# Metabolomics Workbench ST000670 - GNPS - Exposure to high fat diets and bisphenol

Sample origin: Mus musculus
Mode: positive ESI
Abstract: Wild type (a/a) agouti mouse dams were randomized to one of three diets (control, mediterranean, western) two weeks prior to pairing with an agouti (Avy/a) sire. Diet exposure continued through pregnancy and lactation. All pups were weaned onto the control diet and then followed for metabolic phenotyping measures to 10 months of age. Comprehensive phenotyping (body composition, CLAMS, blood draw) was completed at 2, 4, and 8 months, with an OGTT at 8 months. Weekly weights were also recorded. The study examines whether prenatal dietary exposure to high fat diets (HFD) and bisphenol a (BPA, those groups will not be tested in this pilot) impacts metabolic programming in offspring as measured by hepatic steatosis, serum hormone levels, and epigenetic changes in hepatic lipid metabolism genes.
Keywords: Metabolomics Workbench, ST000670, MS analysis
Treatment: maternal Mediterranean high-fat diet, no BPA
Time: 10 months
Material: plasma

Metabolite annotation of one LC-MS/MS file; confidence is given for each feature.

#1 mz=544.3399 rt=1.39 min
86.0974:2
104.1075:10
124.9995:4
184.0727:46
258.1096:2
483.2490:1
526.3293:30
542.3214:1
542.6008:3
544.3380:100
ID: Fragment formulas: 526.3293 C28H49NO6P+, 184.0727 C5H15NO4P+, 124.9995 C2H6O4P+, 104.1075 C5H14NO+. Fragments are those of a lysophosphatidylcholine. Mass fits LPC 20:4, C28H50NO7P, as [M+H]+.

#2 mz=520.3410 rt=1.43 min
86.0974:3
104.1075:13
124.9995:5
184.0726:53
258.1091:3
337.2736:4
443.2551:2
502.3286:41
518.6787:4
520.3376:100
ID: Peaks explained: 502.3286 C26H49NO6P+, 184.0726 C5H15NO4P+, 124.9995 C2H6O4P+, 104.1075 C5H14NO+. Lipid: LPC 18:2 (C26H50NO7P, [M+H]+).

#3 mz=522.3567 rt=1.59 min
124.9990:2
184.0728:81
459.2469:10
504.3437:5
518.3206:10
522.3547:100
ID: Assigned ions: 504.3437 C26H51NO6P+, 184.0728 C5H15NO4P+. Composition C26H53NO7P+; not identified further. Likely class: Glycerophospholipids. Estimated probability 1.00.

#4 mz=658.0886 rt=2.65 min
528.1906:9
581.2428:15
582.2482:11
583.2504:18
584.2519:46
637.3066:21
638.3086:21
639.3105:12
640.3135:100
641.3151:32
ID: Unassigned.

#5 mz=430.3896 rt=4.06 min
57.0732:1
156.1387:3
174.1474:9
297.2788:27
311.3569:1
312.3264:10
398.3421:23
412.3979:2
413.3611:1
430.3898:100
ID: Assigned ions: 312.3264 C20H42NO+, 297.2788 C19H37O2+. C25H52NO4+; most likely C25H51NO4 as [M+H]+. No structure assigned. Estimated probability 0.93.

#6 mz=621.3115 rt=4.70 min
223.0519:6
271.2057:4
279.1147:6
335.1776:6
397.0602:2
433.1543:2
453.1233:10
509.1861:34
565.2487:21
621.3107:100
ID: Assigned ions: 565.2487 C29H43O7P2+, 509.1861 C25H35O7P2+, 453.1233 C21H27O7P2+, 223.0519 C11H12O3P+. C33H51O7P2+; most likely C33H50O7P2 as [M+H]+. No structure assigned. Likely class: Benzene and substituted derivatives. Estimated probability 0.94.
Ranked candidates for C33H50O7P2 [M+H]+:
  CC(C)(C)c1ccc(OP2OCC3(CO2)COP(=O)(Oc2ccc(C(C)(C)C)cc2C(C)(C)C)OC3)c(C(C)(C)C)c1 0.30
  CC(C)(C)c1ccc(OP2(=O)OCC3(CO2)COP(=O)(c2ccc(C(C)(C)C)cc2C(C)(C)C)OC3)c(C(C)(C)C)c1 (in silico) 0.04
  none of these 0.66

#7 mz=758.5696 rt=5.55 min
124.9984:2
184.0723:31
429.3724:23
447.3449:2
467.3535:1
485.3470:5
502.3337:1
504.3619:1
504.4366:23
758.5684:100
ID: Main product ions: 429.3724 C29H49O2+, 184.0723 C5H15NO4P+. Fragments are those of a phosphatidylcholine. Mass fits PC 34:2, C42H80NO8P, as [M+H]+. Sum composition; the individual chains are not resolved.

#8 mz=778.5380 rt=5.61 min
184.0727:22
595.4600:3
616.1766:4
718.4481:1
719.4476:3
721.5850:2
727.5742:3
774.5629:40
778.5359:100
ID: phosphatidylcholine; PC 36:6; C44H76NO8P; [M+H]+. Sum composition; the individual chains are not resolved.

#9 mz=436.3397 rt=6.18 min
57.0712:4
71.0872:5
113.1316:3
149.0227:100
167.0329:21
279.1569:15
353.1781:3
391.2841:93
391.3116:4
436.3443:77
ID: Fragments: 391.2841 C24H39O4+, 167.0329 C8H7O4+, 149.0227 C8H5O3+. C26H46NO4+; most likely C26H42O4 as [M+NH4]+. No structure assigned. Likely class: Benzene and substituted derivatives. Estimated probability 0.94.

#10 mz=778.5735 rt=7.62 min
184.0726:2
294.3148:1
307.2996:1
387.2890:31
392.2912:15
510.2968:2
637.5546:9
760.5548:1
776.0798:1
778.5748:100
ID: Main product ions: 510.2968 C27H45NO6P+, 392.2912 C20H43NO4P+, 387.2890 C25H39O3+, 184.0726 C5H15NO4P+. Composition C45H81NO7P+; not identified further. Likely class: Glycerophospholipids. Estimated probability 1.00.

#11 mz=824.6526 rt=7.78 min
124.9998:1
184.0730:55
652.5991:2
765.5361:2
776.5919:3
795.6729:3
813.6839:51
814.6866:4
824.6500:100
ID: Fragment formulas: 776.5919 C46H83NO6P+, 184.0730 C5H15NO4P+. Lipid: PC O-40:4 (C48H90NO7P, [M+H]+). Sum composition; the individual chains are not resolved.

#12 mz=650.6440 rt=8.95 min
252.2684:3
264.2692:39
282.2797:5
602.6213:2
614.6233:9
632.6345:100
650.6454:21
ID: Head-group and chain ions give ceramide: Cer 18:1;O2/24:0, C42H83NO3, [M+H]+. Double-bond positions are not determined.
